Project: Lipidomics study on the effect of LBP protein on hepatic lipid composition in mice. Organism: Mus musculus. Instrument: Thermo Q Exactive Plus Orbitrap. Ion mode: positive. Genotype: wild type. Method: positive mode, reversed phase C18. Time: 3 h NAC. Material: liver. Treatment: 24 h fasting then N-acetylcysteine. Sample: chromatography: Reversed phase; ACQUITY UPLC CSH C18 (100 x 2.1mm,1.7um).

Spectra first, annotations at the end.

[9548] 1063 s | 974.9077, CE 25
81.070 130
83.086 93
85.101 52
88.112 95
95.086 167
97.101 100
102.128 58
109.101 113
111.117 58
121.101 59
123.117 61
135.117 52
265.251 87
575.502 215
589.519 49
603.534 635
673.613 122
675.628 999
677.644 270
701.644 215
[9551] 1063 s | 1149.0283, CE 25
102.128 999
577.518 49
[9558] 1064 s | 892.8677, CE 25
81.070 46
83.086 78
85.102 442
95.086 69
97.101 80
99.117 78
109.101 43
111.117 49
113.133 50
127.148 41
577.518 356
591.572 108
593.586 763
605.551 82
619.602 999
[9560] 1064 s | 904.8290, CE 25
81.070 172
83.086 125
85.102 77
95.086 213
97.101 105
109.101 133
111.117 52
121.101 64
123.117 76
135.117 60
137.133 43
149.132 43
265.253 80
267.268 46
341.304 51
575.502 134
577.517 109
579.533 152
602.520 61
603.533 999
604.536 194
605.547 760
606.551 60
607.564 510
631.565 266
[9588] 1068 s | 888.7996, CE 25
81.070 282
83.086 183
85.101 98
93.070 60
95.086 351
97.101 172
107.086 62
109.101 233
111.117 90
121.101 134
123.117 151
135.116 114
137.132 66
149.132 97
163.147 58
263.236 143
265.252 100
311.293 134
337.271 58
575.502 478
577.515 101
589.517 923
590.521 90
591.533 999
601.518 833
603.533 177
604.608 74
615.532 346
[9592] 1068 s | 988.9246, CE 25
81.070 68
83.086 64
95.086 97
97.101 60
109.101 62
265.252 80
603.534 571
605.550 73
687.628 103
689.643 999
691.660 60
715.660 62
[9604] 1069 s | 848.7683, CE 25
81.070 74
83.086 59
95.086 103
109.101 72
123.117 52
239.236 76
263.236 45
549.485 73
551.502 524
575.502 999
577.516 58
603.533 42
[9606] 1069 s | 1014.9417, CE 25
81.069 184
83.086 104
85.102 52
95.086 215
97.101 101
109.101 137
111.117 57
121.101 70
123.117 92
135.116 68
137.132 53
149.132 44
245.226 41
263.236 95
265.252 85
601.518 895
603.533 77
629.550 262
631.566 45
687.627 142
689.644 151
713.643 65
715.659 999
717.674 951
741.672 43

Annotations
9548 (974.9077): [M+NH4]+ of TG 59:2, C62H116O6 (rule-based lipid annotation). Only the total of carbons and double bonds is known.
Fragment ions: m/z 81.070 C6H9+; m/z 83.086 C6H11+; m/z 85.101 C6H13+; m/z 88.112 C5H14N+; m/z 95.086 C7H11+; m/z 97.101 C7H13+; m/z 102.128 C6H16N+; m/z 109.101 C8H13+; m/z 111.117 C8H15+; m/z 121.101 C9H13+; m/z 123.117 C9H15+; m/z 135.117 C10H15+; m/z 575.502 C37H67O4+; m/z 589.519 C38H69O4+; m/z 603.534 C39H71O4+; m/z 673.613 C44H81O4+; m/z 675.628 C44H83O4+; m/z 677.644 C44H85O4+; m/z 701.644 C46H85O4+
9551 (1149.0283): Unknown.
9558 (892.8677): Level 3: C57H110O5 | [M+NH4]+ | TG O-54:1 or isomer. Sum composition; the individual chains are not resolved. Class: ether triacylglycerol.
Fragment ions: m/z 83.086 C6H11+; m/z 85.102 C6H13+; m/z 95.086 C7H11+; m/z 97.101 C7H13+; m/z 99.117 C7H15+; m/z 109.101 C8H13+; m/z 111.117 C8H15+; m/z 113.133 C8H17+; m/z 127.148 C9H19+; m/z 593.586 C39H77O3+; m/z 619.602 C41H79O3+
9560 (904.8290): Lipid: TG 54:2 (C57H106O6, [M+NH4]+). Sum composition; the individual chains are not resolved.
Fragment ions: m/z 81.070 C6H9+; m/z 83.086 C6H11+; m/z 85.102 C6H13+; m/z 95.086 C7H11+; m/z 97.101 C7H13+; m/z 109.101 C8H13+; m/z 111.117 C8H15+; m/z 121.101 C9H13+; m/z 123.117 C9H15+; m/z 135.117 C10H15+; m/z 137.133 C10H17+; m/z 149.132 C11H17+; m/z 265.253 C18H33O+; m/z 267.268 C18H35O+; m/z 603.533 C39H71O4+; m/z 631.565 C41H75O4+
9588 (888.7996): Lipid: TG 53:3 (C56H102O6, [M+NH4]+).
Fragment ions: m/z 81.070 C6H9+; m/z 83.086 C6H11+; m/z 85.101 C6H13+; m/z 93.070 C7H9+; m/z 95.086 C7H11+; m/z 97.101 C7H13+; m/z 107.086 C8H11+; m/z 109.101 C8H13+; m/z 111.117 C8H15+; m/z 121.101 C9H13+; m/z 123.117 C9H15+; m/z 135.116 C10H15+; m/z 149.132 C11H17+; m/z 263.236 C18H31O+; m/z 265.252 C18H33O+; m/z 575.502 C37H67O4+; m/z 591.533 C38H71O4+; m/z 601.518 C39H69O4+
9592 (988.9246): triacylglycerol; TG 60:2; C63H118O6; [M+NH4]+. Only the total of carbons and double bonds is known.
Fragment ions: m/z 81.070 C6H9+; m/z 83.086 C6H11+; m/z 95.086 C7H11+; m/z 97.101 C7H13+; m/z 109.101 C8H13+; m/z 265.252 C18H33O+; m/z 603.534 C39H71O4+; m/z 605.550 C39H73O4+; m/z 687.628 C45H83O4+; m/z 689.643 C45H85O4+; m/z 691.660 C45H87O4+; m/z 715.660 C47H87O4+
9604 (848.7683): Lipid: TG 50:2 (C53H98O6, [M+NH4]+). Only the total of carbons and double bonds is known.
Fragment ions: m/z 81.070 C6H9+; m/z 83.086 C6H11+; m/z 95.086 C7H11+; m/z 109.101 C8H13+; m/z 123.117 C9H15+
9606 (1014.9417): triacylglycerol; TG 62:3; C65H120O6; [M+NH4]+. Sum composition; the individual chains are not resolved.
Fragment ions: m/z 81.069 C6H9+; m/z 83.086 C6H11+; m/z 85.102 C6H13+; m/z 95.086 C7H11+; m/z 97.101 C7H13+; m/z 109.101 C8H13+; m/z 111.117 C8H15+; m/z 121.101 C9H13+; m/z 123.117 C9H15+; m/z 135.116 C10H15+; m/z 137.132 C10H17+; m/z 149.132 C11H17+; m/z 263.236 C18H31O+; m/z 601.518 C39H69O4+; m/z 603.533 C39H71O4+; m/z 629.550 C41H73O4+; m/z 631.566 C41H75O4+; m/z 687.627 C45H83O4+; m/z 689.644 C45H85O4+; m/z 713.643 C47H85O4+; m/z 715.659 C47H87O4+; m/z 717.674 C47H89O4+
